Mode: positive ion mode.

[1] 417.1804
107.0492 (100, C7H7O+), 294.1125 (95, C18H16NO3+), 188.0706 (79, C11H10NO2+), 130.0651 (48, C9H8N+), 400.1545 (14, C25H22NO4+ loss of NH3), 311.1391 (14, C18H19N2O3+), 234.0914 (10, C16H12NO+), 146.0599 (8, C9H8NO+), 205.0971 (5, C11H13N2O2+)
-> Likely formula C25H24N2O4 ([M+H]+, ion C25H25N2O4+). Confidence 0.98. Eluted at 3.2 min.

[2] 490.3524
430.3319 (100, C27H44NO3+ loss of C2H4O2), 490.3532 (61, C29H48NO5+ (precursor)), 273.2214 (41, C19H29O+), 383.2946 (23, C26H39O2+), 161.1325 (21, C12H17+), 412.3209 (20, C27H42NO2+ loss of C2H6O3), 255.2109 (16, C19H27+), 70.0655 (13, C4H8N+), 121.0649 (9, C8H9O+), 472.3442 (8)
-> Ion formula C29H48NO5+; adduct and structure open. Likely class: Steroids and steroid derivatives. Confidence 0.99. Eluted at 3.8 min.

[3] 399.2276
168.1019 (100, C9H14NO2+), 293.1860 (38, C16H25N2O3+), 107.0491 (31, C7H7O+), 275.1754 (15, C16H23N2O2+), 274.1437 (15, C16H20NO3+), 108.0807 (14, C7H10N+), 150.0913 (14, C9H12NO+)
-> Likely formula C23H30N2O4 ([M+H]+, ion C23H31N2O4+). Confidence 0.85. Eluted at 3.8 min.

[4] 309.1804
126.0914 (100, C7H12NO+), 291.1703 (72, C16H23N2O3+ loss of H2O), 166.0865 (40, C9H12NO2+), 83.0857 (37, C6H11+), 168.1021 (22, C9H14NO2+), 55.0548 (13, C4H7+), 108.0810 (5, C7H10N+), 81.0700 (5, C6H9+)
-> Formula only (level 4): C16H24N2O4, [M+H]+. Eluted at 3.8 min.

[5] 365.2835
365.2841 (100, C26H37O+ (precursor)), 283.2056 (57, C20H27O+ loss of C6H10), 169.1012 (31, C13H13+), 143.0856 (26, C11H11+), 225.1636 (25, C17H21+), 145.1013 (24, C11H13+), 347.2734 (19, C26H35+ loss of H2O), 251.1786 (17, C19H23+), 195.1167 (17, C15H15+), 157.1011 (16, C12H13+)
-> Ion formula C26H37O+; adduct and structure open. Confidence 0.99. Eluted at 3.9 min.

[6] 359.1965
185.0962 (100, C13H13O+), 84.0810 (32, C5H10N+), 359.1969 (27, C20H27N2O4+ (precursor)), 129.1022 (27, C6H13N2O+), 130.0864 (10, C6H12NO2+), 147.1129 (8, C6H15N2O2+), 341.1858 (5, C20H25N2O3+ loss of H2O)
-> Likely formula C20H26N2O4 ([M+H]+, ion C20H27N2O4+). Confidence 0.96. Eluted at 3.1 min.
Structure candidates for C20H26N2O4 [M+H]+, most likely first: COc1ccc2cc(C(C)C(=O)NC(CCCCN)C(=O)O)ccc2c1 (21%) | COc1ccc2cc(C(C)C(=O)NCCCCC(N)C(=O)O)ccc2c1 (14%) | not listed (65%)

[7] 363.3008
363.2998 (100, C22H39N2O2+ (precursor)), 72.0811 (92, C4H10N+), 70.0655 (54, C4H8N+), 346.2746 (47, C22H36NO2+ loss of NH3), 257.1904 (23), 328.2640 (18, C22H34NO+ loss of H2O + NH3), 95.0857 (14, C7H11+), 81.0702 (14, C6H9+), 121.1011 (14, C9H13+), 119.0857 (13, C9H11+)
-> Tentative composition C22H39N2O2+. Confidence 0.76. Eluted at 4.1 min.

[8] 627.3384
377.1703 (100, C19H25N2O6+), 502.2556 (46, C26H36N3O7+), 466.2332 (31, C26H32N3O5+), 180.1020 (18, C10H14NO2+), 359.1606 (18, C19H23N2O5+), 484.2445 (14, C26H34N3O6+), 291.1702 (12, C16H23N2O3+), 83.0857 (10, C6H11+), 591.3199 (9, C33H43N4O6+ loss of 2 H2O), 168.1021 (9, C9H14NO2+)
-> Likely formula C33H46N4O8 ([M+H]+, ion C33H47N4O8+). Likely class: Tetrapyrroles and derivatives. Confidence 0.92. Eluted at 3.7 min.

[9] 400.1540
130.0652 (100, C9H8N+), 107.0492 (76, C7H7O+), 294.1128 (55, C18H16NO3+), 234.0915 (22, C16H12NO+), 275.1398 (6), 200.0707 (5, C12H10NO2+), 248.1075 (5, C17H14NO+)
-> Ion formula C25H22NO4+; adduct and structure open. This ion alone may not settle the call. Confidence 0.97. Eluted at 3.2 min.

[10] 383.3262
365.3164 (100, C22H41N2O2+ loss of H2O), 348.2899 (49, C22H38NO2+ loss of H2O + NH3), 72.0811 (48, C4H10N+), 70.0653 (15, C4H8N+), 95.0854 (9, C7H11+), 81.0702 (7, C6H9+), 109.1013 (5, C8H13+), 231.2113 (4), 383.3230 (4, C22H43N2O3+ (precursor))
-> Likely formula C22H42N2O3 ([M+H]+, ion C22H43N2O3+). Confidence 0.98. Eluted at 4.0 min.

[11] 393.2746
70.0654 (100, C4H8N+), 375.2634 (58, C22H35N2O3+ loss of H2O), 87.0918 (42, C4H11N2+), 357.2531 (37, C22H33N2O2+ loss of 2 H2O), 393.2745 (35, C22H37N2O4+ (precursor)), 121.1015 (19, C9H13+), 88.0758 (18, C4H10NO+), 328.2267 (17, C21H30NO2+ loss of CH7NO2), 243.1744 (12, C17H23O+), 93.0697 (11, C7H9+)
-> Likely formula C22H36N2O4 ([M+H]+, ion C22H37N2O4+). Confidence 0.84. Eluted at 3.7 min.

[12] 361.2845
361.2850 (100, C22H37N2O2+ (precursor)), 72.0811 (66, C4H10N+), 344.2581 (60, C22H34NO2+ loss of NH3), 81.0700 (26, C6H9+), 67.0546 (20, C5H7+), 273.1844 (19, C18H25O2+ loss of C4H12N2), 147.0806 (17, C10H11O+), 290.2122 (15, C18H28NO2+ loss of C4H9N), 245.1910 (13, C17H25O+), 109.1011 (12, C8H13+)
-> Ion formula C22H37N2O2+; adduct and structure open. Confidence 0.99. Eluted at 4.0 min.

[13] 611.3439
344.1733 (100, C19H24N2O4+•), 468.2493 (94, C26H34N3O5+), 593.3336 (40, C33H45N4O6+ loss of H2O), 343.1656 (37, C19H23N2O4+), 301.1552 (36, C17H21N2O3+), 180.1021 (22, C10H14NO2+), 89.0598 (13), 329.1500 (9, C18H21N2O4+), 83.0857 (9, C6H11+), 285.1596 (8, C17H21N2O2+)
-> Likely formula C33H46N4O7 ([M+H]+, ion C33H47N4O7+). Likely class: Tetrapyrroles and derivatives. Confidence 0.95. Eluted at 3.3 min.

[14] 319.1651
166.0864 (100, C9H12NO2+), 148.0758 (87, C9H10NO+), 194.0812 (52, C10H12NO3+), 273.1598 (29, C16H21N2O2+ loss of CH2O2), 301.1551 (16, C17H21N2O3+ loss of H2O), 126.0915 (9, C7H12NO+), 231.1499 (6, C14H19N2O+ loss of C3H4O3), 83.0858 (6, C6H11+), 319.1665 (6, C17H23N2O4+ (precursor)), 124.0758 (5, C7H10NO+)
-> Likely formula C17H22N2O4 ([M+H]+, ion C17H23N2O4+). Confidence 0.94. Eluted at 3.2 min.

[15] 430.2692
180.1018 (100, C10H14NO2+), 305.1860 (22, C17H25N2O3+), 430.2636 (15), 168.1016 (14, C9H14NO2+), 287.1757 (8, C17H23N2O2+), 126.0914 (7, C7H12NO+), 138.0912 (6, C8H12NO+), 288.1601 (5, C17H22NO3+), 166.0861 (5, C9H12NO2+), 245.1656 (5, C15H21N2O+)
-> Ion formula C24H36N3O4+; adduct and structure open. Confidence 0.96. Eluted at 4.0 min.

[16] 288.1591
203.0702 (100, C12H11O3+ loss of C5H11N), 288.1595 (76, C17H22NO3+ (precursor)), 137.0596 (22, C8H9O2+), 90.9766 (15), 175.0755 (5, C11H11O2+), 86.0963 (4, C5H12N+), 112.0757 (4, C6H10NO+), 220.9350 (4), 171.0440 (4, C11H7O2+)
-> Ion formula C17H22NO3+; adduct and structure open. Likely class: Phenols. Confidence 1.00. Eluted at 4.0 min.

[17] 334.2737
334.2742 (100, C21H36NO2+ (precursor)), 91.0543 (39, C7H7+), 242.2126 (16), 58.0657 (14, C3H8N+), 119.0855 (7, C9H11+), 192.1023 (5, C11H14NO2+), 180.1022 (4, C10H14NO2+), 126.0907 (4, C7H12NO+), 86.9755 (3), 239.9178 (3)
-> Likely formula C21H36NO2 ([M]+, ion C21H36NO2+). Likely class: Benzene and substituted derivatives. Confidence 0.95. Eluted at 3.9 min.
Structure candidates for C21H36NO2 [M]+, most likely first: C[N+](C)(CCCCCCCCCCCC(=O)O)Cc1ccccc1 (in silico) (20%) | not listed (80%)

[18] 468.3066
468.3070 (100, C24H42N3O6+ (precursor)), 110.0713 (58, C5H8N3+), 156.0769 (37, C6H10N3O2+), 422.3014 (16, C23H40N3O4+ loss of CH2O2), 95.0603 (6, C5H7N2+), 112.0870 (5, C5H10N3+), 109.1012 (4), 67.0547 (3)
-> Level 3: related to *NC(Cc1cnc[nH]1)C(=O)O with * = one 13:1 alkyl chain, with +C5H8O4 (+132.0423 Da). Formula C24H41N3O6, [M+H]+. The formula is firmer than the structure. Eluted at 3.3 min.

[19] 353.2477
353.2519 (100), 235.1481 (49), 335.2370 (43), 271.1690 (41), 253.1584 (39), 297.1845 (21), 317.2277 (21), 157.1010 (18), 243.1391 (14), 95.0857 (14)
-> Unassigned. Eluted at 4.0 min.

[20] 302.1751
302.1752 (100, C18H24NO3+ (precursor)), 123.0440 (27, C7H7O2+), 112.0756 (21, C6H10NO+), 86.0965 (13, C5H12N+), 179.1303 (9, C11H17NO+•), 189.0910 (4, C12H13O2+), 84.0808 (3, C5H10N+), 180.1383 (3, C11H18NO+), 149.0596 (3, C9H9O2+), 217.0859 (3, C13H13O3+ loss of C5H11N)
-> Likely formula C18H23NO3 ([M+H]+, ion C18H24NO3+). Confidence 0.95. Eluted at 4.0 min.
Structure candidates for C18H23NO3 [M+H]+, most likely first: O=C(C=CC=CCCc1ccc(O)c(O)c1)N1CCCCC1 (in silico) (19%) | not listed (81%)

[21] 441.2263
81.0337 (100, C5H5O+), 441.2266 (14, C26H33O6+ (precursor)), 381.2062 (14, C24H29O4+ loss of C2H4O2), 215.1069 (13, C14H15O2+), 173.0964 (11, C12H13O+), 95.0492 (10, C6H7O+), 123.0436 (6, C7H7O2+), 126.0912 (6), 353.2109 (6, C23H29O3+ loss of C3H4O3), 119.0857 (6, C9H11+)
-> Ion formula C26H33O6+; adduct and structure open. Confidence 0.97. Eluted at 4.0 min.

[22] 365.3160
365.3167 (100, C22H41N2O2+ (precursor)), 348.2899 (58, C22H38NO2+ loss of NH3), 72.0811 (55, C4H10N+), 70.0655 (17, C4H8N+), 81.0700 (11, C6H9+), 95.0856 (9, C7H11+), 67.0547 (5, C5H7+), 93.0702 (4, C7H9+), 109.1013 (4, C8H13+), 121.1009 (4, C9H13+)
-> Ion formula C22H41N2O2+; adduct and structure open. Confidence 0.99. Eluted at 4.0 min.

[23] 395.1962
289.1547 (100, C16H21N2O3+), 107.0492 (39, C7H7O+), 229.1337 (28, C14H17N2O+), 271.1203 (12, C16H17NO3+•), 395.1972 (11, C23H27N2O4+ (precursor))
-> Likely formula C23H26N2O4 ([M+H]+, ion C23H27N2O4+). Confidence 0.96. Eluted at 4.1 min.

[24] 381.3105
72.0810 (100, C4H10N+), 89.1074 (72, C4H13N2+), 363.3010 (51, C22H39N2O2+ loss of H2O), 381.3122 (35, C22H41N2O3+ (precursor)), 346.2740 (24, C22H36NO2+ loss of H2O + NH3), 98.0602 (11, C5H8NO+), 229.1947 (10), 292.2277 (9, C18H30NO2+ loss of C4H11NO), 81.0700 (9, C6H9+), 67.0546 (6, C5H7+)
-> Likely formula C22H40N2O3 ([M+H]+, ion C22H41N2O3+). Confidence 0.81. Eluted at 3.6 min.
Structure candidates for C22H40N2O3 [M+H]+, most likely first: CCCCCC(O)C=CC1CCC(=O)C1CCCCC(=O)NCCCCN (in silico) (11%) | not listed (89%)

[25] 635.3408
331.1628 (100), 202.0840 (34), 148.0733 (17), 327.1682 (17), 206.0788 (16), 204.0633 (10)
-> No annotation. Eluted at 3.8 min.

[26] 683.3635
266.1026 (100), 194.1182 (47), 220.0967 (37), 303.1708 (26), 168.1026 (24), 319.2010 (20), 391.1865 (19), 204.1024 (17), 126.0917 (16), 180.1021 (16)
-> No annotation. Eluted at 3.9 min.

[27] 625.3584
344.1735 (100, C19H24N2O4+•), 468.2499 (81, C26H34N3O5+), 593.3332 (44, C33H45N4O6+ loss of CH4O), 343.1656 (38, C19H23N2O4+), 301.1556 (34, C17H21N2O3+), 180.1021 (21, C10H14NO2+), 329.1497 (19, C18H21N2O4+), 126.0913 (14, C7H12NO+), 83.0858 (14, C6H11+), 289.1548 (9, C16H21N2O3+)
-> Likely formula C34H48N4O7 ([M+H]+, ion C34H49N4O7+). Likely class: Tetrapyrroles and derivatives. Confidence 0.97. Eluted at 3.4 min.

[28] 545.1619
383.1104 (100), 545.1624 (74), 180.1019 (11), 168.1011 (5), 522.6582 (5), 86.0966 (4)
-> Not annotated. Eluted at 3.4 min.

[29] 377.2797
359.2691 (100, C22H35N2O2+ loss of H2O), 72.0810 (55, C4H10N+), 377.2804 (38, C22H37N2O3+ (precursor)), 342.2428 (33, C22H32NO2+ loss of H2O + NH3), 121.1012 (19, C9H13+), 271.1685 (14), 93.0701 (13, C7H9+), 107.0857 (12, C8H11+), 79.0544 (11, C6H7+), 243.1748 (10, C17H23O+)
-> Likely formula C22H36N2O3 ([M+H]+, ion C22H37N2O3+). Confidence 0.93. Eluted at 3.7 min.

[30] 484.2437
359.1601 (100, C19H23N2O5+), 331.1654 (21, C18H23N2O4+), 180.1017 (21, C10H14NO2+), 166.0861 (14, C9H12NO2+), 152.0705 (8, C8H10NO2+), 303.1700 (7, C17H23N2O3+), 271.1434 (5, C16H19N2O2+)
-> Likely formula C26H33N3O6 ([M+H]+, ion C26H34N3O6+). Likely class: Tetrapyrroles and derivatives. Confidence 0.93. Eluted at 3.7 min.

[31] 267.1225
267.1228 (100, C14H19O5+ (precursor)), 149.0963 (80, C10H13O+), 203.1066 (78, C13H15O2+ loss of CH2O2 + H2O), 231.1017 (48, C14H15O3+ loss of 2 H2O), 221.1171 (39, C13H17O3+ loss of CH2O2), 101.0235 (33, C4H5O3+), 189.0913 (22, C12H13O2+ loss of C2H6O3), 249.1118 (22, C14H17O4+ loss of H2O), 207.1022 (21, C12H15O3+ loss of C2H4O2), 55.0184 (17, C3H3O+)
-> Tentative composition C14H19O5+. Confidence 0.79. Eluted at 3.2 min.

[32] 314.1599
126.0914 (100, C7H12NO+), 83.0857 (32, C6H11+), 236.1284 (17, C13H18NO3+ loss of C2H6O3), 314.1599 (13, C15H24NO6+ (precursor)), 278.1386 (12, C15H20NO4+ loss of 2 H2O), 296.1496 (10, C15H22NO5+ loss of H2O), 55.0547 (10, C4H7+), 196.1336 (6, C11H18NO2+), 250.1437 (6, C14H20NO3+ loss of CH2O2 + H2O)
-> Ion formula C15H24NO6+; adduct and structure open. Likely class: Carboxylic acids and derivatives. Confidence 0.97. Eluted at 3.0 min.

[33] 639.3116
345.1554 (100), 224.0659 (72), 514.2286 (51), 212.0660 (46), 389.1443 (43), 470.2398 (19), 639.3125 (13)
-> No confident match or formula. Eluted at 3.4 min.

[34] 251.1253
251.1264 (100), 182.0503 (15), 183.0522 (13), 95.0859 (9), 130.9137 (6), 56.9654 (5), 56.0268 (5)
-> No annotation. Eluted at 3.7 min.

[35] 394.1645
185.0962 (100, C13H13O+), 136.0757 (20, C8H10NO+), 182.0816 (13, C9H12NO3+), 165.0550 (5, C9H9O3+)
-> Ion formula C23H24NO5+; adduct and structure open. Likely class: Carboxylic acids and derivatives. Confidence 1.00. Eluted at 4.0 min.

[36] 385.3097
385.3105 (100, C26H41O2+ (precursor)), 367.2996 (26, C26H39O+ loss of H2O), 95.0856 (26, C7H11+), 147.1168 (24, C11H15+), 129.0909 (23, C7H13O2+), 349.2897 (22, C26H37+ loss of 2 H2O), 135.1168 (21, C10H15+), 133.1008 (19, C10H13+), 81.0700 (19, C6H9+), 107.0857 (18, C8H11+)
-> Ion formula C26H41O2+; adduct and structure open. Likely class: Steroids and steroid derivatives. Confidence 1.00. Eluted at 3.7 min.

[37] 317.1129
162.0913 (100, C10H12NO+), 299.1027 (84, C16H15N2O4+ loss of H2O), 317.1132 (63, C16H17N2O5+ (precursor)), 180.1019 (44, C10H14NO2+), 138.0185 (33, C6H4NO3+), 206.0823 (12), 126.0918 (9, C7H12NO+), 83.0856 (7, C6H11+), 240.0894 (7), 120.0088 (4)
-> Level 4: C16H16N2O5 | [M+H]+. Eluted at 4.1 min.

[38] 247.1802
122.0964 (100, C8H12N+), 247.1808 (49, C15H23N2O+ (precursor)), 126.0913 (14, C7H12NO+), 124.0869 (10), 83.0857 (10, C6H11+), 121.0888 (5), 55.0548 (4, C4H7+)
-> Ion formula C15H23N2O+; adduct and structure open. Confidence 0.98. Eluted at 3.6 min.

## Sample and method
Species: Homo sapiens
Instrument: Q Exactive
Time: day 0 of diet
Material: feces
Treatment: Rox diet
Clinical group: rheumatoid arthritis
Title: Pilot Data - Human Rheumatoid arthritis
Accession: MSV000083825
